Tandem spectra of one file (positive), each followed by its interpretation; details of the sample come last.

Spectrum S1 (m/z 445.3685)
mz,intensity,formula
137.0967,4,C9H13O+
149.0967,6,C10H13O+
163.1122,4,
164.0844,15,C10H12O2+•
165.0922,100,C10H13O2+
166.0956,10,
177.0919,5,C11H13O2+
191.1075,4,
203.1083,3,
205.1237,9,C13H17O2+
219.1396,3,
231.1395,3,
427.3578,2,
428.3661,7,
Assignment: Likely formula C29H48O3 ([M+H]+, ion C29H49O3+). Class: Prenol lipids. Estimated probability 0.86. tR 9.5 min.
Structure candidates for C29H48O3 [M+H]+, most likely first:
- Cc1c(C)c2c(c(C)c1O)CC(=O)C(C)(CCCC(C)CCCC(C)CCCC(C)C)O2: 17%
- Cc1c(C)c2c(c(C)c1O)CCC(C)(CCCC(C)CCCC(C)CCCC1(C)CO1)O2 (in silico): 6%
- other: 77%

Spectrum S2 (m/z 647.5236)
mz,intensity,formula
105.0703,4,
109.1029,4,
121.1037,3,
131.0871,4,
135.1197,6,
149.1346,7,
161.1329,4,C12H17+
175.1496,5,C13H19+
193.1251,3,
201.1667,4,
207.1397,4,C13H19O2+
215.1780,5,
219.2114,5,C16H27+
221.1513,4,
237.2226,12,C16H29O+
243.2114,6,C18H27+
247.1694,7,C16H23O2+
255.2341,8,C16H31O2+
261.1866,6,C17H25O2+
275.2003,6,
279.2285,3,
311.2742,5,C23H35+
321.2604,5,C24H33+
339.2686,9,C24H35O+
357.2795,100,C24H37O2+
358.2869,26,C24H38O2+•
359.2831,4,
645.4913,8,
Assignment: Ion C40H71O6+; neutral C40H70O6, RDBE 6; structure open. tR 9.9 min.

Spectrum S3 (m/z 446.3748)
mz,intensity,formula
95.0861,5,C7H11+
135.1175,3,
137.0946,4,
149.0970,6,C10H13O+
163.1125,4,
164.0841,26,C10H12O2+•
165.0922,100,C10H13O2+
166.0939,11,
175.1135,3,
177.0902,8,
187.1488,2,
188.0446,4,
188.1205,2,
189.0933,4,
189.1302,3,
191.1068,9,
203.1111,5,
203.1461,4,
205.1232,19,C13H17O2+
219.1438,2,
371.2936,3,
399.3306,3,
427.3604,7,
428.3676,58,C27H46N3O+ (H2O lost)
429.3690,23,
430.3721,4,
443.3742,7,
446.3744,3,C27H48N3O2+ (precursor)
Assignment: Formula C27H47N3O2 ([M+H]+), rings plus double bonds: 6. No structure assigned. tR 9.5 min.

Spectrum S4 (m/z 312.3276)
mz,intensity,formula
71.0529,1,
88.0768,11,C4H10NO+
149.0603,1,
189.0593,1,
242.2851,1,C16H36N+ (C4H6O lost)
270.2849,1,
310.3118,2,
312.3276,100,C20H42NO+ (precursor)
Assignment: Likely formula C20H41NO ([M+H]+, ion C20H42NO+). Estimated probability 0.97. tR 9.4 min.
Structure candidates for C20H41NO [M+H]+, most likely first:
- N-hexadecylbutanamide, CCCCCCCCCCCCCCCCNC(=O)CCC: 15%
- N-hexadecyl-2-methylpropanamide, CCCCCCCCCCCCCCCCNC(=O)C(C)C: 6%
- 4-hexadecylmorpholine, CCCCCCCCCCCCCCCCN1CCOCC1: 4%
- other: 75%

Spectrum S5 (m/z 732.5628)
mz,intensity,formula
95.0871,4,
245.2283,6,C18H29+
262.2536,34,C18H32N+
263.2398,11,C18H31O+
264.2440,4,
272.2597,9,C16H34NO2+
280.2661,47,C18H34NO+
281.2699,8,
298.2756,37,C18H36NO2+
299.2820,7,
314.2679,7,
316.2871,6,C18H38NO3+
339.2746,4,
357.2769,4,
414.3003,9,
516.4757,6,
534.4897,20,C34H64NO3+
535.4929,11,C38H63O+
536.4990,4,
552.4990,100,C34H66NO4+
553.5018,48,
554.5112,7,
570.5093,46,
571.5118,12,
572.5165,4,
718.5677,4,
729.5056,7,
730.5139,4,
Assignment: Likely formula C40H77NO10 ([M+H]+, ion C40H78NO10+). Class: Sphingolipids. Estimated probability 0.98. tR 9.7 min.

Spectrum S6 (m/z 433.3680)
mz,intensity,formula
123.0826,4,
151.0763,100,C9H11O2+
152.0804,13,
177.0901,3,
191.1075,12,C12H15O2+
205.1225,5,C13H17O2+
431.3516,3,
Assignment: Likely formula C28H48O3 ([M+H]+, ion C28H49O3+). Estimated probability 0.96. tR 9.3 min.
Structure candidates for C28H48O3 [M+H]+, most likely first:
- 13'-Hydroxy-gamma-tocopherol, Cc1c(O)cc2c(c1C)OC(C)(CCCC(C)CCCC(C)CCCC(C)CO)CC2: 30%
- Cc1cc(O)c(C)c2c1OC(C)(CCCC(C)CCCC(C)CCCC(C)CO)CC2 (in silico): 4%
- other: 66%

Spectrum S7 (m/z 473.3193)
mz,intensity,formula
249.0687,20,C13H14O3P+
250.0711,3,
305.1313,53,C17H22O3P+
306.1352,11,
361.1938,100,C21H30O3P+
362.1979,24,
363.1983,4,
417.2555,22,C25H38O3P+ (C4H8 lost)
418.2609,7,
473.3226,3,C29H46O3P+ (precursor)
Assignment: Likely formula C29H45O3P ([M+H]+, ion C29H46O3P+). Estimated probability 0.94. tR 9.8 min.
Structure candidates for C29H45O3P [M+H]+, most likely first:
- CC(C)(C)c1ccc(OP(C)(=O)Oc2ccc(C(C)(C)C)cc2C(C)(C)C)c(C(C)(C)C)c1: 25%
- bis(2,4-ditert-butylphenyl) methyl phosphite, COP(Oc1ccc(C(C)(C)C)cc1C(C)(C)C)Oc1ccc(C(C)(C)C)cc1C(C)(C)C: 14%
- Cc1cc(C(C)(C)C)c(OP(O)Oc2ccc(C(C)(C)C)cc2C(C)(C)C)c(C(C)(C)C)c1: 11%
- other: 50%

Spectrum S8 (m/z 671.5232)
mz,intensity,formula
123.1169,4,C9H15+
145.1024,6,C11H13+
147.1180,6,C11H15+
149.1343,5,C11H17+
161.1344,6,C12H17+
163.1486,4,C12H19+
215.1820,7,C16H23+
227.1426,7,
245.1530,17,
245.2283,3,
246.1618,4,
247.1691,3,
263.2390,5,C18H31O+
279.2307,4,
309.2584,42,C23H33+
310.2607,11,
319.2420,5,
337.2541,36,C24H33O+
338.2557,8,
339.2637,3,
355.2644,100,C24H35O2+
356.2674,32,
357.2794,15,C24H37O2+
373.2747,8,C24H37O3+
430.3342,4,
635.5022,3,
669.4276,10,
669.9268,6,
Assignment: Likely formula C42H70O6 ([M+H]+, ion C42H71O6+). Estimated probability 0.92. tR 9.8 min.

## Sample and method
Source given for the study: food metagenome
Acquired on: maXis
Preparation in this study: Standard ethanol extraction of food; C18 reversed-phase UHPLC, Bruker maXis Impact, positive polarity LC-MS/MS.
Run details: method: C18 RP-UHPLC, positive polarity, maXis Impact; extract: ethanol; material: food
Study: GFOP - Food - Plate9 complex
